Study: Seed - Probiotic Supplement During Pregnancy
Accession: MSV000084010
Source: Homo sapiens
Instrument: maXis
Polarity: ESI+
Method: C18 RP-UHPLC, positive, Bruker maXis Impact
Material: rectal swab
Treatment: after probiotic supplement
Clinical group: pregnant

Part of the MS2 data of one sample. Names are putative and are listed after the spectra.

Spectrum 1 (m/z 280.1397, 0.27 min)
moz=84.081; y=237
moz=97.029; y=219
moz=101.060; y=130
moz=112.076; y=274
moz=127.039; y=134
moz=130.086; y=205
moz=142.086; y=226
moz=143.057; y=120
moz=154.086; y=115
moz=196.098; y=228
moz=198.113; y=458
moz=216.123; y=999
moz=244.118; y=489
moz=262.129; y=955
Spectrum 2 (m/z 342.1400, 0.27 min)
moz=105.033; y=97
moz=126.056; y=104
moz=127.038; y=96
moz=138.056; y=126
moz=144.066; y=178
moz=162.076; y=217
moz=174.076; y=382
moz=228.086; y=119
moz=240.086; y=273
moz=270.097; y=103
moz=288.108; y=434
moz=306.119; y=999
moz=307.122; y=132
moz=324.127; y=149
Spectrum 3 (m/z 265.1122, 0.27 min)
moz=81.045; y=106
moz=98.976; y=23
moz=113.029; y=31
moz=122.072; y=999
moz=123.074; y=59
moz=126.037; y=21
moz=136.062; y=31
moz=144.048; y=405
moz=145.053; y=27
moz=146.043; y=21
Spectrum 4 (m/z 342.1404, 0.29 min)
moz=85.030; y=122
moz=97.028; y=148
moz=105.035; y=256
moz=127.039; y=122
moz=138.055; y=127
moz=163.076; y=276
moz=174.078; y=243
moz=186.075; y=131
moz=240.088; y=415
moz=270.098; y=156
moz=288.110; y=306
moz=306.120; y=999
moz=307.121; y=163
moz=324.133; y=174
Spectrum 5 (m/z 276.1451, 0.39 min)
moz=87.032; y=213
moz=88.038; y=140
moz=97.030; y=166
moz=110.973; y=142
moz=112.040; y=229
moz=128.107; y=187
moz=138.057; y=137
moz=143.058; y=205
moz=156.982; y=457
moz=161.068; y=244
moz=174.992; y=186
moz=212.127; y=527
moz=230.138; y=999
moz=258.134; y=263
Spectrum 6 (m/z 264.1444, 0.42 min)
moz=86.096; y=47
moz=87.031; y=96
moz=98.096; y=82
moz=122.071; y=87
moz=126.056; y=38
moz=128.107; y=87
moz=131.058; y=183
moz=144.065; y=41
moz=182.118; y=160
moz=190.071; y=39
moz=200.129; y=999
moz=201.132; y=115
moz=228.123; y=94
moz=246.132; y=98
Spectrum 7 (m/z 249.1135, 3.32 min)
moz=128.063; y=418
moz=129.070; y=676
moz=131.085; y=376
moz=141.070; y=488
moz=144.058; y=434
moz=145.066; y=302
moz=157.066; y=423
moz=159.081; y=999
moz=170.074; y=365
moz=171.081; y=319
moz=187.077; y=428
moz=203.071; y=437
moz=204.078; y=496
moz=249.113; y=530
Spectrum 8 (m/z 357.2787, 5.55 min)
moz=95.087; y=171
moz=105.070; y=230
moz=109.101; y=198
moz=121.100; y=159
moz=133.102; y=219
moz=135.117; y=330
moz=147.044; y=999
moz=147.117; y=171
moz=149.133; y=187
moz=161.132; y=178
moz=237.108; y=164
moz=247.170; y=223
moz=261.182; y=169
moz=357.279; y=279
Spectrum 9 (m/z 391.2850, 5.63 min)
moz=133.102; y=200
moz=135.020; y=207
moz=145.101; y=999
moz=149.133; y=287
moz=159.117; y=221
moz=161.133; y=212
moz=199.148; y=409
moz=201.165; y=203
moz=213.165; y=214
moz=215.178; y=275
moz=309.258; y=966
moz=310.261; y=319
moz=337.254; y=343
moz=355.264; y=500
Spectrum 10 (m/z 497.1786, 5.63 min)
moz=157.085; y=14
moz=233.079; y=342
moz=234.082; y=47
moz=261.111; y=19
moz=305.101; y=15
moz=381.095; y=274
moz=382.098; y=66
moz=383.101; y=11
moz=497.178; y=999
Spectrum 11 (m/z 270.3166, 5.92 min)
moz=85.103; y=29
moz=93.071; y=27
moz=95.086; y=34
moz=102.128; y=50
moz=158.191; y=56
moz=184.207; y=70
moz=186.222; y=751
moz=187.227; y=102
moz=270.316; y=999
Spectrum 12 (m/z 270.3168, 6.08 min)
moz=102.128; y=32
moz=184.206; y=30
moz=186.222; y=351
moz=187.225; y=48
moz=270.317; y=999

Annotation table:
1 (280.1397): Likely formula C11H21NO7 ([M+H]+, ion C11H22NO7+). Likely class: Carboxylic acids and derivatives. (p = 0.97).
Fragment ions: 262.129 = C11H20NO6+ loss of H2O | 244.118 = C11H18NO5+ loss of 2 H2O | 216.123 = C10H18NO4+ loss of CH2O2 + H2O | 198.113 = C10H16NO3+ loss of CH6O4 | 196.098 = C10H14NO3+ loss of CH8O4 | 154.086 = C8H12NO2+ loss of C3H10O5 | 142.086 = C7H12NO2+ loss of C4H10O5 | 130.086 = C6H12NO2+ loss of C5H10O5 | 127.039 = C6H7O3+ loss of C5H15NO4 | 112.076 = C6H10NO+ loss of C5H12O6 | 101.060 = C5H9O2+ loss of C6H13NO5 | 97.029 = C5H5O2+ loss of C6H17NO5 | 84.081 = C5H10N+ loss of C6H12O7
Possible structures for C11H21NO7 [M+H]+ (probability): CC(C)C(NCC(=O)C(O)C(O)C(O)CO)C(=O)O 0.22 | N-(1-Deoxy-1-fructosyl)valine, CC(C)C(NCC1(O)OC(CO)C(O)C1O)C(=O)O 0.20 | N-(1-deoxy-fructopyranos-1-yl)-valine betaine, CC(C)C(NCC1(O)OCC(O)C(O)C1O)C(=O)O 0.19 | CC(C)C(NC(C=O)C(O)C(O)C(O)CO)C(=O)O 0.08 | other 0.31
2 (342.1400): Likely formula C12H23NO10 ([M+H]+, ion C12H24NO10+). (p = 0.95).
Fragment ions: 324.127 = C12H22NO9+ loss of H2O | 306.119 = C12H20NO8+ loss of 2 H2O | 288.108 = C12H18NO7+ loss of 3 H2O | 270.097 = C12H16NO6+ loss of H8O4 | 240.086 = C11H14NO5+ loss of CH10O5 | 228.086 = C10H14NO5+ loss of C2H10O5 | 174.076 = C7H12NO4+ loss of C5H12O6 | 162.076 = C6H12NO4+ loss of C6H12O6 | 144.066 = C6H10NO3+ loss of C6H14O7 | 138.056 = C7H8NO2+ | 127.038 = C6H7O3+ | 126.056 = C6H8NO2+ | 105.033 = C7H5O+
3 (265.1122): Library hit: Thiamine; C12H17N4OS; [M]+; Cc1ncc(C[n+]2csc(CCO)c2C)c(=N)[nH]1. No standard was run, so an isomer is possible. Class: Diazines.
Fragment ions: 144.048 = C6H10NOS+ loss of C6H7N3 | 126.037 = C6H8NS+ loss of C6H9N3O | 122.072 = C6H8N3+ (piece *Cc1cnc(C)[nH]c1=N) | 81.045 = C4H5N2+ loss of C8H12N2OS
4 (342.1404): Likely formula C12H23NO10 ([M+H]+, ion C12H24NO10+). (p = 0.96).
Fragment ions: 324.133 = C12H22NO9+ loss of H2O | 306.120 = C12H20NO8+ loss of 2 H2O | 288.110 = C12H18NO7+ loss of 3 H2O | 270.098 = C12H16NO6+ loss of H8O4 | 240.088 = C11H14NO5+ loss of CH10O5 | 186.075 = C8H12NO4+ loss of C4H12O6 | 174.078 = C7H12NO4+ loss of C5H12O6 | 163.076 = C10H11O2+ loss of C2H13NO8 | 138.055 = C7H8NO2+ | 127.039 = C6H7O3+ | 105.035 = C7H5O+ | 97.028 = C5H5O2+ | 85.030 = C4H5O2+
Possible structures for C12H23NO10 [M+H]+ (probability): O=C(CNC1C(O)OC(CO)C(O)C1O)C(O)C(O)C(O)CO 0.15 | O=CC(NCC(=O)C(O)C(O)C(O)CO)C(O)C(O)C(O)CO (in silico) 0.04 | other 0.81
5 (276.1451): The ion is C12H22NO6+. Likely class: Carboxylic acids and derivatives. (p = 1.00).
Fragment ions: 258.134 = C12H20NO5+ loss of H2O | 230.138 = C11H20NO4+ loss of CH2O2 | 212.127 = C11H18NO3+ loss of CH2O2 + H2O | 138.057 = C7H8NO2+ loss of C5H14O4 | 128.107 = C7H14NO+ loss of C5H8O5 | 112.040 = C5H6NO2+ loss of C7H16O4 | 97.030 = C5H5O2+ loss of C7H17NO4 | 88.038 = C3H6NO2+ loss of C9H16O4
Possible structures for C12H23NO7 [M+H-H2O]+ (probability): CC(C)CC(NCC(=O)C(O)C(O)C(O)CO)C(=O)O 0.17 | CC(C)CC(NC(C=O)C(O)C(O)C(O)CO)C(=O)O 0.16 | other 0.67
6 (264.1444): Likely formula C11H21NO6 ([M+H]+, ion C11H22NO6+). Likely class: Carboxylic acids and derivatives. (p = 0.98).
Fragment ions: 246.132 = C11H20NO5+ loss of H2O | 228.123 = C11H18NO4+ loss of 2 H2O | 200.129 = C10H18NO3+ loss of CH2O2 + H2O | 182.118 = C10H16NO2+ loss of CH6O4 | 144.065 = C6H10NO3+ loss of C5H12O3 | 128.107 = C7H14NO+ loss of C4H8O5 | 98.096 = C6H12N+ loss of C5H10O6 | 86.096 = C5H12N+ loss of C6H10O6
Possible structures for C11H21NO6 [M+H]+ (probability): CC(C)CC(NCC(=O)C(O)C(O)CO)C(=O)O 0.19 | CC(C)CC(NCC1(O)OCC(O)C1O)C(=O)O (in silico) 0.16 | other 0.65
7 (249.1135): The ion is C14H17O4+. (p = 1.00).
Fragment ions: 249.113 = precursor | 203.071 = C12H11O3+ loss of C2H6O | 187.077 = C12H11O2+ loss of C2H6O2 | 171.081 = C12H11O+ loss of C2H6O3 | 159.081 = C11H11O+ loss of C3H6O3 | 157.066 = C11H9O+ loss of C3H8O3 | 145.066 = C10H9O+ loss of C4H8O3 | 141.070 = C11H9+ loss of C3H8O4 | 131.085 = C10H11+ loss of C4H6O4 | 129.070 = C10H9+ loss of C4H8O4
8 (357.2787): The ion is C24H37O2+.
Fragment ions: 357.279 = precursor | 247.170 = C16H23O2+ loss of C8H14 | 161.132 = C12H17+ loss of C12H20O2 | 149.133 = C11H17+ | 147.117 = C11H15+ | 147.044 = C9H7O2+ | 135.117 = C10H15+ | 133.102 = C10H13+ | 121.100 = C9H13+ | 109.101 = C8H13+ | 105.070 = C8H9+ | 95.087 = C7H11+
9 (391.2850): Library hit: 12-Ketolithocholic acid; C24H38O4; [M+H]+; CC(CCC(=O)O)C1CCC2C3CCC4CC(O)CCC4(C)C3CC(=O)C12C. (Lipids and lipid-like molecules > Steroids and steroid derivatives).
Fragment ions: 355.264 = C24H35O2+ loss of 2 H2O | 337.254 = C24H33O+ loss of 3 H2O | 309.258 = C23H33+ loss of CH6O4 | 215.178 = C16H23+ loss of C8H16O4 | 213.165 = C16H21+ loss of C8H18O4 | 201.165 = C15H21+ loss of C9H18O4 | 199.148 = C15H19+ loss of C9H20O4 | 161.133 = C12H17+ | 159.117 = C12H15+ | 149.133 = C11H17+ | 145.101 = C11H13+ | 133.102 = C10H13+
10 (497.1786): Likely formula C25H30O9 ([M+Na]+, ion C25H30NaO9+).
Fragment ions: 497.178 = precursor | 381.095 = C19H18NaO7+ loss of C6H12O2
11 (270.3166): The ion is C18H40N+. Likely class: Organonitrogen compounds.
Fragment ions: 270.316 = precursor | 186.222 = C12H28N+ loss of C6H12 | 184.207 = C12H26N+ loss of C6H14 | 158.191 = C10H24N+ loss of C8H16 | 102.128 = C6H16N+ loss of C12H24
12 (270.3168): The ion is C18H40N+. (p = 1.00).
Fragment ions: 270.317 = precursor | 186.222 = C12H28N+ loss of C6H12 | 184.206 = C12H26N+ loss of C6H14 | 102.128 = C6H16N+ loss of C12H24
